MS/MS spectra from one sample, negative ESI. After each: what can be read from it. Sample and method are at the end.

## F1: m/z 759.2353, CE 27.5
{85.0295/6 [C4H5O2-],93.0346/3,191.0564/100 [C7H11O6-],353.0880/10 [C16H17O9-]}
Assignment: Best formula C33H44O20 as [M-H]-; not identified further.

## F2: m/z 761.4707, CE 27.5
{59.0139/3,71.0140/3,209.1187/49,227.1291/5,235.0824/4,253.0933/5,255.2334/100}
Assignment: Unassigned.

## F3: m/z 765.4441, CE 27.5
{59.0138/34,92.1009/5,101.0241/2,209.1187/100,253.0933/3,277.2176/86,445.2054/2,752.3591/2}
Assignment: No annotation.

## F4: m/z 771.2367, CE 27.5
{59.0139/3,71.0139/3,119.0503/100 [C8H7O-],121.0297/4 [C7H5O2-],163.0403/67 [C9H7O3-],325.0933/7 [C15H17O8-]}
Assignment: The ion is C34H43O20-.

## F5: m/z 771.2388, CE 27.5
{85.0295/7 [C4H5O2-],93.0346/3,133.0297/3,161.0245/2,191.0564/100 [C7H11O6-],353.0883/14 [C16H17O9-]}
Assignment: The ion is C34H43O20-.

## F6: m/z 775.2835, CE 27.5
{93.0346/6 [C6H5O-],109.0296/5 [C6H5O2-],121.0296/8 [C7H5O2-],122.0374/11 [C7H6O2-•],135.0453/4 [C8H7O2-],137.0245/19 [C7H5O3-],149.0246/28 [C8H5O3-],150.0324/100 [C8H6O3-•],151.0037/11,151.0405/6 [C8H7O3-],152.0118/3,152.0475/4,164.0481/6,165.0558/90 [C9H9O3-],166.0272/38 [C8H6O4-•],167.0351/4,180.0430/6,181.0508/38 [C9H9O4-],187.0404/5 [C11H7O3-],195.0665/30 [C10H11O4-],205.0511/9 [C11H9O4-],220.0745/6,387.1026/7 [C27H15O3-],387.1542/6,402.1311/3,417.1562/34 [C22H25O8-],565.2092/41 [C31H33O10-],613.2302/29 [C32H37O12-]}
Assignment: Likely formula C38H48O17 ([M-H]-, ion C38H47O17-). Likely class: Lignan glycosides.

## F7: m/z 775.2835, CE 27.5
{59.0139/4 [C2H3O2-],71.0138/4,89.0241/3,93.0346/4 [C6H5O-],121.0295/5 [C7H5O2-],122.0376/12 [C7H6O2-•],137.0244/5 [C7H5O3-],149.0247/16 [C8H5O3-],150.0324/100 [C8H6O3-•],151.0037/6,164.0478/4,165.0558/95 [C9H9O3-],166.0273/22 [C8H6O4-•],180.0429/8,181.0509/22 [C9H9O4-],191.0567/2,195.0665/47 [C10H11O4-],205.0509/2,387.0998/3,387.1530/5,402.1347/2,417.1562/21 [C22H25O8-],565.2075/4,613.2308/15 [C32H37O12-]}
Assignment: Likely formula C38H48O17 ([M-H]-, ion C38H47O17-).

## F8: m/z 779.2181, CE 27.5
{67.0190/8 [C4H3O-],71.0138/13 [C3H3O2-],75.0088/11 [C2H3O3-],85.0295/11 [C4H5O2-],87.0088/16 [C3H3O3-],93.0346/100 [C6H5O-],108.0219/47 [C6H4O2-•],111.0452/11 [C6H7O2-],119.0504/14 [C8H7O-],121.0296/21 [C7H5O2-],137.0245/17 [C7H5O3-],143.0504/22 [C10H7O-],152.0116/29 [C7H4O4-•],155.0349/12 [C7H7O4-],155.1079/51 [C9H15O2-],163.0402/10 [C9H7O3-],173.0457/61 [C7H9O5-],191.0564/75 [C7H11O6-],199.0979/20 [C10H15O4-],211.0770/40 [C14H11O2-],237.0921/10 [C16H13O2-],265.0875/24 [C17H13O3-],327.0881/50 [C18H15O6-],359.1358/54 [C16H23O9-],419.0996/19 [C20H19O10-],483.1284/14 [C25H23O10-],657.1835/40 [C32H33O15-],779.2209/46 [precursor]}
Assignment: Likely formula C39H40O17 ([M-H]-, ion C39H39O17-).

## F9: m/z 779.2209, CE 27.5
{59.0140/4 [C2H3O2-],67.0191/7 [C4H3O-],71.0140/5 [C3H3O2-],85.0297/9 [C4H5O2-],87.0089/10 [C3H3O3-],93.0347/60 [C6H5O-],96.9605/2,111.0454/8 [C6H7O2-],117.0351/3,119.0504/20 [C8H7O-],121.0296/13 [C7H5O2-],122.0375/3,127.0403/3,137.0246/12 [C7H5O3-],145.0298/12 [C9H5O2-],155.0352/5 [C7H7O4-],163.0403/14 [C9H7O3-],173.0457/31 [C7H9O5-],191.0565/100 [C7H11O6-],211.0767/2,223.0765/4 [C15H11O2-],237.0917/5 [C16H13O2-],283.0975/5 [C17H15O4-],319.0830/6 [C16H15O7-],327.0877/15 [C18H15O6-],501.1410/6 [C25H25O11-],657.1837/21 [C32H33O15-],779.2206/25 [precursor]}
Assignment: Likely formula C39H40O17 ([M-H]-, ion C39H39O17-).

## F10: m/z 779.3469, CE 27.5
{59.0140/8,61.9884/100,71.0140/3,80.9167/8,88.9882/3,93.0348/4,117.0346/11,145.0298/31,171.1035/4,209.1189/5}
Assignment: Unknown.

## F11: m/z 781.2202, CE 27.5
{59.0139/7 [C2H3O2-],117.0347/52 [C8H5O-],145.0297/100 [C9H5O2-],781.2220/3 [precursor]}
Assignment: The ion is C35H41O20-.

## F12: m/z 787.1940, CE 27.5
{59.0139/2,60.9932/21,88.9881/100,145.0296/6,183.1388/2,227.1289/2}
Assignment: Unassigned.

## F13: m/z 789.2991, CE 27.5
{59.0139/8 [C2H3O2-],71.0138/4,93.0347/3,109.0297/4,116.9286/4,121.0296/7 [C7H5O2-],137.0246/14 [C7H5O3-],139.0403/3,148.0537/3,151.0039/18,151.0397/3,152.0119/4,166.0274/79 [C8H6O4-•],167.0355/4,177.0196/4 [C9H5O4-],181.0510/100 [C9H9O4-],191.0567/4 [C7H11O6-],205.0512/5 [C11H9O4-],220.0751/3,221.0824/5 [C12H13O4-],359.1142/3,372.1227/5,387.1086/17 [C20H19O8-],387.1473/17,402.1326/13 [C21H22O8-•],417.1564/60 [C22H25O8-],597.2366/8 [C32H37O11-],627.2462/43 [C33H39O12-]}
Assignment: Likely formula C39H50O17 ([M-H]-, ion C39H49O17-).

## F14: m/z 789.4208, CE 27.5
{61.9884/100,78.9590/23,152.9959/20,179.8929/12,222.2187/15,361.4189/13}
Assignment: Unassigned.

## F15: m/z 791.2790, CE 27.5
{59.0139/12 [C2H3O2-],71.0138/11 [C3H3O2-],85.0295/10 [C4H5O2-],93.0347/14 [C6H5O-],121.0298/12 [C7H5O2-],137.0243/11 [C7H5O3-],139.0039/11,149.0242/11 [C8H5O3-],150.0324/44 [C8H6O3-•],151.0036/19,165.0557/42 [C9H9O3-],166.0273/53 [C8H6O4-•],175.0400/12 [C10H7O3-],181.0508/58 [C9H9O4-],191.0354/17 [C10H7O4-],191.0562/40 [C7H11O6-],192.0438/11 [C10H8O4-•],203.0353/28 [C11H7O4-],207.0675/14 [C11H11O4-],218.0587/26 [C12H10O4-•],221.0461/10 [C11H9O5-],233.0826/20 [C13H13O4-],236.0695/26 [C12H12O5-•],251.0929/34 [C13H15O5-],373.1308/15 [C20H21O7-],433.1520/12 [C22H25O9-],629.2251/100 [C32H37O13-],791.2778/36 [precursor]}
Assignment: Likely formula C38H48O18 ([M-H]-, ion C38H47O18-).

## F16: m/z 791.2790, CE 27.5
{59.0139/12 [C2H3O2-],71.0138/11 [C3H3O2-],85.0295/10 [C4H5O2-],93.0347/14 [C6H5O-],121.0298/12 [C7H5O2-],137.0243/11 [C7H5O3-],139.0039/11,149.0242/11 [C8H5O3-],150.0324/44 [C8H6O3-•],151.0036/19,165.0557/42 [C9H9O3-],166.0273/53 [C8H6O4-•],175.0400/12 [C10H7O3-],181.0508/58 [C9H9O4-],191.0354/17 [C10H7O4-],191.0562/40 [C7H11O6-],192.0438/11 [C10H8O4-•],203.0353/28 [C11H7O4-],207.0675/14 [C11H11O4-],218.0587/26 [C12H10O4-•],221.0461/10 [C11H9O5-],233.0826/20 [C13H13O4-],236.0695/26 [C12H12O5-•],251.0929/34 [C13H15O5-],373.1308/15 [C20H21O7-],433.1520/12 [C22H25O9-],629.2251/100 [C32H37O13-],791.2778/36 [precursor]}
Assignment: Likely formula C38H48O18 ([M-H]-, ion C38H47O18-). Likely class: Lignan glycosides.

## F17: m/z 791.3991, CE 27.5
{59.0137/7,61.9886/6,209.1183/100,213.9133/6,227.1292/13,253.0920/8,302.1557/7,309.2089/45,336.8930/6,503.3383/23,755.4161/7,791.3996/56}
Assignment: No confident match or formula.

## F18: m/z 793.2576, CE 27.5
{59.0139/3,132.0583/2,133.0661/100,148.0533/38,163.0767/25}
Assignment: No annotation.

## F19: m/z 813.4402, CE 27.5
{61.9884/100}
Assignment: No annotation.

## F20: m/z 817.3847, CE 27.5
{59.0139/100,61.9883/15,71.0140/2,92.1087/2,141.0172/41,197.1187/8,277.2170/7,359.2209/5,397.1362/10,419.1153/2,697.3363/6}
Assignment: Unassigned.

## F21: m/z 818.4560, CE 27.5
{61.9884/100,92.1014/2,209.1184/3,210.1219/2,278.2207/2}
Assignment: Unknown.

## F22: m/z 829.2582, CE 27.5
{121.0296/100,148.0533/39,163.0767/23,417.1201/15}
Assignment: Not annotated.

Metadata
Study organism: Prunus persica
Instrument: Q Exactive
Dataset: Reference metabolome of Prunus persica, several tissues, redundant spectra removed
